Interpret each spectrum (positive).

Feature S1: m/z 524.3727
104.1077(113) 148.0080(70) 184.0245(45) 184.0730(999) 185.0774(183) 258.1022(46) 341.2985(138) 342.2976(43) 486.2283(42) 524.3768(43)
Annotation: Assigned ions: 342.2976 C20H40NO3+, 184.0730 C5H15NO4P+, 104.1077 C5H14NO+. Composition C26H55NO7P+; not identified further. Retention 422 s.

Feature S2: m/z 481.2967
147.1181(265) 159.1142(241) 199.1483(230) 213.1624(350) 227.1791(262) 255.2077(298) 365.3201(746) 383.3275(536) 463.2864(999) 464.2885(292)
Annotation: Assigned ions: 463.2864 C27H43O4S+, 383.3275 C27H43O+, 365.3201 C24H45S+. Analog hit: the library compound | CC(CCCC(C)(O)COS(=O)(=O)O)C1CCC2C3C(O)CC4CC(O)CCC4(C)C3CC(O)C12C | [M+H-2H2O]+ | delta -15.9949 | -O. That gives C27H45O5S+. The scaffold is a hypothesis. Retention 327 s.

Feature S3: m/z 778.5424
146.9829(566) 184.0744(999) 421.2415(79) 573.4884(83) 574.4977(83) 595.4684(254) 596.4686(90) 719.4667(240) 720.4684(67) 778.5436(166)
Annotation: Ion C44H77NO8P+, likely [M+H]+ of C44H76NO8P; structure open. Likely class: Glycerophospholipids. Retention 703 s.

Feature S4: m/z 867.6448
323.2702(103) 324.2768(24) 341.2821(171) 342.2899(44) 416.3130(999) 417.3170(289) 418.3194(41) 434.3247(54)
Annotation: Peaks explained: 434.3247 C26H44NO4+, 416.3130 C26H42NO3+. Composition C52H87N2O8+; not identified further. Retention 345 s.

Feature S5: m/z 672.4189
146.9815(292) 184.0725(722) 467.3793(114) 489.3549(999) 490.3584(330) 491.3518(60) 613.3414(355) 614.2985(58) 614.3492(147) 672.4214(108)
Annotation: Fragment formulas: 613.3414 C30H55NaO9P+, 146.9815 C2H5NaO4P+. [M+Na]+ of PC 25:1;O, C33H64NO9P. Retention 407 s.

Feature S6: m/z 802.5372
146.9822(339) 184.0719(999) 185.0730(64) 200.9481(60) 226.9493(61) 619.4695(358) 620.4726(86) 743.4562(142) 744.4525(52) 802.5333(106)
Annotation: Fragments: 744.4525 C40H68NNaO8P+, 743.4562 C41H69NaO8P+, 146.9822 C2H5NaO4P+. Composition C44H78NNaO8P+; not identified further. Retention 596 s.

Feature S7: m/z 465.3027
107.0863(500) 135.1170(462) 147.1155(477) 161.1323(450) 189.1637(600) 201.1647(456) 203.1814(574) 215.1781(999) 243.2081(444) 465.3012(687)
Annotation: Assigned ions: 215.1781 C16H23+, 203.1814 C12H27S+, 189.1637 C14H21+, 107.0863 C8H11+. Level 3: related to the [M+H-2H2O]+ ion of 5beta-Cholestane-3alpha,7alpha,26-triol, CC(CO)CCCC(C)C1CCC2C3C(O)CC4CC(O)CCC4(C)C3CCC12C, with +O3S (+79.9568 Da). Ion formula C27H45O4S+. Most simply sulfate added, position undetermined. The scaffold is a hypothesis. Retention 371 s.

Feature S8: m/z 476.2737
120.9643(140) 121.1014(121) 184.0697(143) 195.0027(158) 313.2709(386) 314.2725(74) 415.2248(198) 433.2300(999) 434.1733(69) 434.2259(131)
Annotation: Main product ions: 433.2300 C19H39NaO7P+, 415.2248 C19H37NaO6P+, 313.2709 C19H37O3+, 195.0027 C3H9NaO6P+. Level 3: C21H44NO7P | [M+Na]+ | LPE 16:0 or isomer. Branching and the place of the chain on the backbone are not determined. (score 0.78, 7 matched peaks). Retention 353 s.

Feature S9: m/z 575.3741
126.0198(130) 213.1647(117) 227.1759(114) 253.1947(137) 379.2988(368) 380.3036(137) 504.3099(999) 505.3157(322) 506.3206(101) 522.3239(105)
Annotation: Fragment formulas: 253.1947 C19H25+, 126.0198 C5H4NO3+. Ion C29H55N2O7S+, likely [M+NH4]+ of C29H51NO7S; structure open. Likely class: Steroids and steroid derivatives. Retention 297 s.
Structure candidates for C29H51NO7S [M+NH4]+, most likely first: CC(CCCC(C)C1CCC2C3C(O)CC4CC(O)CCC4(C)C3CC(O)C12C)C(=O)NCCS(=O)(=O)O: 0.47; something else: 0.53

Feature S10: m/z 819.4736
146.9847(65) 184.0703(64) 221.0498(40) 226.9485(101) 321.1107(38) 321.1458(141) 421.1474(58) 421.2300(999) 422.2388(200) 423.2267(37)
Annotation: Composition C36H78NaO14P2+; not identified further. Likely class: Organic phosphoric acids and derivatives. Retention 713 s.

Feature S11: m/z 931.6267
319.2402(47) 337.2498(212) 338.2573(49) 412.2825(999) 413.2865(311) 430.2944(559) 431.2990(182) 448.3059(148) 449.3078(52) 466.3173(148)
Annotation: Fragment formulas: 448.3059 C26H42NO5+, 430.2944 C26H40NO4+, 412.2825 C26H38NO3+. Composition C52H87N2O12+; not identified further. Retention 275 s.
Structure candidates for C26H43NO6 [2M+H]+, most likely first: glycocholic acid, CC(CCC(=O)NCC(=O)O)C1CCC2C3C(O)CC4CC(O)CCC4(C)C3CC(O)C12C: 0.30; something else: 0.70

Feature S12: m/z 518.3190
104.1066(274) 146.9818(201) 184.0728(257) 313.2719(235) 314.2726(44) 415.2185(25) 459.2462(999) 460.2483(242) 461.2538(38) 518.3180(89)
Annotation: Assigned ions: 459.2462 C21H41NaO7P+, 313.2719 C19H37O3+, 104.1066 C5H14NO+. [M+Na]+ of LPC 16:0, C24H50NO7P. Retention 353 s.

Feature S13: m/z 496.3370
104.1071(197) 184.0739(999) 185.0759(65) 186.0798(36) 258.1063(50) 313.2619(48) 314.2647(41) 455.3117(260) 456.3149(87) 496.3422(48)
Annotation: Main product ions: 455.3117 C22H48O7P+, 104.1071 C5H14NO+. lysophosphatidylcholine; LPC 16:0; C24H50NO7P; [M+H]+. Retention 396 s.

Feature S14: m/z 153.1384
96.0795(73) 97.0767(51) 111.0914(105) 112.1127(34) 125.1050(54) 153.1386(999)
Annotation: Assigned ions: 111.0914 C6H11N2+, 97.0767 C5H9N2+, 96.0795 C6H10N+. Composition C9H17N2+; not identified further. Retention 529 s.

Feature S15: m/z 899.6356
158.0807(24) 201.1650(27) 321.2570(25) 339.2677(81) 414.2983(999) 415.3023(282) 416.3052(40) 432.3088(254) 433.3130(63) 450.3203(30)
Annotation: Fragments: 432.3088 C26H42NO4+, 414.2983 C26H40NO3+, 339.2677 C24H35O+. Composition C52H87N2O10+; not identified further. Retention 303 s.

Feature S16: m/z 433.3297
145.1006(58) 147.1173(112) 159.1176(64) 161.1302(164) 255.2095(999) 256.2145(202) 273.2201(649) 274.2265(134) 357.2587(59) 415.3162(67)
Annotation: Peaks explained: 415.3162 C27H43O3+, 273.2201 C19H29O+, 255.2095 C19H27+, 147.1173 C11H15+. Ion C27H45O4+, likely [M+H]+ of C27H44O4; structure open. Retention 377 s.

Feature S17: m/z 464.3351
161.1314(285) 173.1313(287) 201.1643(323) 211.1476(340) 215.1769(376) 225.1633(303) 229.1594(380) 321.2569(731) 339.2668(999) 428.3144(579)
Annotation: Fragment formulas: 339.2668 C24H35O+, 321.2569 C24H33+. Putatively Ala-DCA (C27H45NO5, [M+H]+): CC(NC(=O)CCC(C)C1CCC2C3CCC4CC(O)CCC4(C)C3CC(O)C12C)C(=O)O Ambiguous: CC(CCC(=O)NCCC(=O)O)C1CCC2C3CCC4CC(O)CCC4(C)C3CC(O)C12C fits too. Retention 330 s.

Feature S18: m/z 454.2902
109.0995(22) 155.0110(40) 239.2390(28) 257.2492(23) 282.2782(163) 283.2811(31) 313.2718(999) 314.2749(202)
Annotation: Assigned ions: 313.2718 C19H37O3+, 282.2782 C18H36NO+. lysophosphatidylethanolamine; LPE 16:0; C21H44NO7P; [M+H]+. The spectrum gives chain length, not branching or attachment site. Retention 351 s.

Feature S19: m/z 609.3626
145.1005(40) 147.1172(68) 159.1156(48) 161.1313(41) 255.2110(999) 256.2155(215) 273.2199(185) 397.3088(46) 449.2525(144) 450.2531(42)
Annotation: Fragments: 273.2199 C19H29O+, 255.2110 C19H27+. Ion C33H53O10+, likely [M+H]+ of C33H52O10; structure open. Retention 329 s.

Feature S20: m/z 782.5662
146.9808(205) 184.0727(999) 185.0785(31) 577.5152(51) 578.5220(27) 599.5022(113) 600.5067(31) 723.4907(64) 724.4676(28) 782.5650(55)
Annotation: Assigned ions: 723.4907 C39H73NaO8P+, 146.9808 C2H5NaO4P+. Composition C42H82NNaO8P+; not identified further. Retention 452 s.

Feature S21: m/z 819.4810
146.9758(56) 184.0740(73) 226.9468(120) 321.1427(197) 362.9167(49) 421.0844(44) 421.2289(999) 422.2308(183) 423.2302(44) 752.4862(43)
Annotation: Composition C36H78NaO14P2+; not identified further. Retention 681 s.
Structure candidates for C18H39O7P [2M+Na]+, most likely first: Tri(butoxyethyl)phosphate, CCCCOCCOP(=O)(OCCOCCCC)OCCOCCCC: 0.30; something else: 0.70

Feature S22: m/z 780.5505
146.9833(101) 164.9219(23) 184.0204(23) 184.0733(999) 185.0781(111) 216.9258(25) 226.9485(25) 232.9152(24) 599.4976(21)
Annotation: Fragments: 184.0733 C5H15NO4P+, 146.9833 C4H4O4P+. Ion C44H79NO8P+, likely [M+H]+ of C44H78NO8P; structure open. Likely class: Glycerophospholipids. Retention 571 s.

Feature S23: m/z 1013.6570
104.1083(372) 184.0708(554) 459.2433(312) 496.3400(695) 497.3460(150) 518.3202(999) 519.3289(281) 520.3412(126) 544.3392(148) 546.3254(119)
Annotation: Composition C48H100N2NaO14P2+; not identified further. Likely class: Glycerophospholipids. Retention 357 s.

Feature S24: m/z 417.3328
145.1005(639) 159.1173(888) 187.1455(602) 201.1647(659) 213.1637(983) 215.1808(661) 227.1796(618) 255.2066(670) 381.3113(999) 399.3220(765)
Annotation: Fragments: 381.3113 C27H41O+, 213.1637 C16H21+. Composition C27H45O3+; not identified further. Likely class: Steroids and steroid derivatives. Retention 305 s.

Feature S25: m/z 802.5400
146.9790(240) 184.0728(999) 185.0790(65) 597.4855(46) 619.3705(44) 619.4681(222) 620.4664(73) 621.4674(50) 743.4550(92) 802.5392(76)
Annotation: Composition C44H78NNaO8P+; not identified further. Retention 561 s.

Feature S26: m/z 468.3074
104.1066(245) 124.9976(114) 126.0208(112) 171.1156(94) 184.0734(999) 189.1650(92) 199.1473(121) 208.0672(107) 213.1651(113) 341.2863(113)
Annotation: Fragment formulas: 213.1651 C16H21+, 199.1473 C15H19+, 184.0734 C5H15NO4P+, 104.1066 C5H14NO+. Fragments are those of a lysophosphatidylcholine. Mass fits LPC 14:0, C22H46NO7P, as [M+H]+. The spectrum gives chain length, not branching or attachment site. Retention 326 s.

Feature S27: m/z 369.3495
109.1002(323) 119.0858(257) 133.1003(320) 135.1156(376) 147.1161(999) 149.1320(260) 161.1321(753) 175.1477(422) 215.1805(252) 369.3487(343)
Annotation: Peaks explained: 161.1321 C12H17+, 147.1161 C11H15+. Composition C27H45+; not identified further. Retention 554 s.

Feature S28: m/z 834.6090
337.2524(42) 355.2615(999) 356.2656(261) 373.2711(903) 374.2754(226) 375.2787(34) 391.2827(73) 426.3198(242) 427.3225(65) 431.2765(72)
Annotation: Fragments: 426.3198 C24H44NO5+, 373.2711 C24H37O3+, 355.2615 C24H35O2+. Composition C48H84NO10+; not identified further. Retention 299 s.

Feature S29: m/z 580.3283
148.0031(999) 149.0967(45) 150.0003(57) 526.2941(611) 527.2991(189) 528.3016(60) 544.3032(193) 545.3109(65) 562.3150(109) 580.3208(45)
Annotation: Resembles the [M+Na]+ spectrum of (((3a,7a,14a)-3,7,14-trihydroxy-24-oxocholan-24-yl)amino)ethanesulfonic acid (CC(CCC(=O)NCCS(=O)(=O)O)C1CCC2(O)C3C(O)CC4CC(O)CCC4(C)C3CCC12C, m/z 538.2809); the precursor differs by +C3H6. That gives C29H51NO7S ([M+Na]+). The scaffold is a hypothesis. Retention 297 s.

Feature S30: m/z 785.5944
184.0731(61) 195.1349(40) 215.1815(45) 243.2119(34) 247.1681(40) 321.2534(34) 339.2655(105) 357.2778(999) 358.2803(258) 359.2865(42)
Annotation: Fragment formulas: 357.2778 C24H37O2+, 339.2655 C24H35O+. Composition C48H81O8+; not identified further. Retention 340 s.
Structure candidates for C24H40O4 [2M+H]+, most likely first: Deoxycholic acid, CC(CCC(=O)O)C1CCC2C3CCC4CC(O)CCC4(C)C3CC(O)C12C: 0.30; ChenoDeoxyCholic acid, CC(CCC(=O)O)C1CCC2C3C(O)CC4CC(O)CCC4(C)C3CCC12C: 0.13; Hyodeoxycholic acid, CC(CCC(=O)O)C1CCC2C3CC(O)C4CC(O)CCC4(C)C3CCC12C: 0.05; CC(CCC(=O)O)C1CCC2C3CCC4CC(O)CCC4(C)C3C(O)CC12C: 0.04; 1beta,3alpha-Dihydroxy-5beta-cholan-24-oic Acid, CC(CCC(=O)O)C1CCC2C3CCC4CC(O)CC(O)C4(C)C3CCC12C: 0.03; something else: 0.45

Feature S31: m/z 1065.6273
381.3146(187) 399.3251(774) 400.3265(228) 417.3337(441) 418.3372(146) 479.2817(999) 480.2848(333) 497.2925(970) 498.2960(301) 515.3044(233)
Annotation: Composition C54H97O16S2+; not identified further. Retention 292 s.
Structure candidates for C27H48O8S [2M+H]+, most likely first: 5b-Cyprinol sulfate, CC(CCCC(CO)COS(=O)(=O)O)C1CCC2C3C(O)CC4CC(O)CCC4(C)C3CC(O)C12C: 0.24; CC(CCCC(CO)COS(=O)(=O)O)C1CCC2C3C(O)CC4CC(O)CCC4(C)C3C(O)CC12C: 0.07; CC(CCCC(C)(O)COS(=O)(=O)O)C1CCC2C3C(O)CC4CC(O)CCC4(C)C3CC(O)C12C: 0.03; something else: 0.66

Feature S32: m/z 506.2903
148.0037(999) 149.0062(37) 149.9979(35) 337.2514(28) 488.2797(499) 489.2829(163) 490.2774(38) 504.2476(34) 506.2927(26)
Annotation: Ion C26H45NNaO5S+, likely [M+Na]+ of C26H45NO5S; structure open. Retention 316 s.
Structure candidates for C26H45NO5S [M+Na]+, most likely first: CC(CCC(=O)NCCS(=O)(=O)O)C1CCC2C3C(O)CC4CCCCC4(C)C3CCC12C: 0.08; CC(CCC(=O)NCCS(=O)(=O)O)C1CCC2C3CCC4CC(O)CCC4(C)C3CC(C)C12: 0.04; something else: 0.88

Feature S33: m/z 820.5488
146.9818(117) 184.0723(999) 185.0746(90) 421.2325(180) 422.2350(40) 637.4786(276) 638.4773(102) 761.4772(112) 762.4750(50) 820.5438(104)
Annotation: Composition C44H80NNaO9P+; not identified further. Likely class: Glycerophospholipids. Retention 466 s.

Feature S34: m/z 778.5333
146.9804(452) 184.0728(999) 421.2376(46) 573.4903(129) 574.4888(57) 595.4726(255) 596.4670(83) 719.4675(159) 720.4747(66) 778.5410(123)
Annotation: Fragments: 719.4675 C41H68O8P+, 573.4903 C37H65O4+, 184.0728 C5H15NO4P+. [M+H]+ of PC 36:6, C44H76NO8P. Retention 724 s.

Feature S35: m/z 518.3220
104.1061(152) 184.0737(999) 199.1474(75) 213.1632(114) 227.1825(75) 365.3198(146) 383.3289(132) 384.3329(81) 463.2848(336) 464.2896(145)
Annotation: Assigned ions: 213.1632 C16H21+, 199.1474 C15H19+, 104.1061 C5H14NO+. LPC 18:3, C26H48NO7P, [M+H]+; lysophosphatidylcholine by its class-specific fragments. The chain is known only by its carbons and double bonds. Retention 332 s.

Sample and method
Source given for the study: animalia
Mass spectrometer: maXis
Preparation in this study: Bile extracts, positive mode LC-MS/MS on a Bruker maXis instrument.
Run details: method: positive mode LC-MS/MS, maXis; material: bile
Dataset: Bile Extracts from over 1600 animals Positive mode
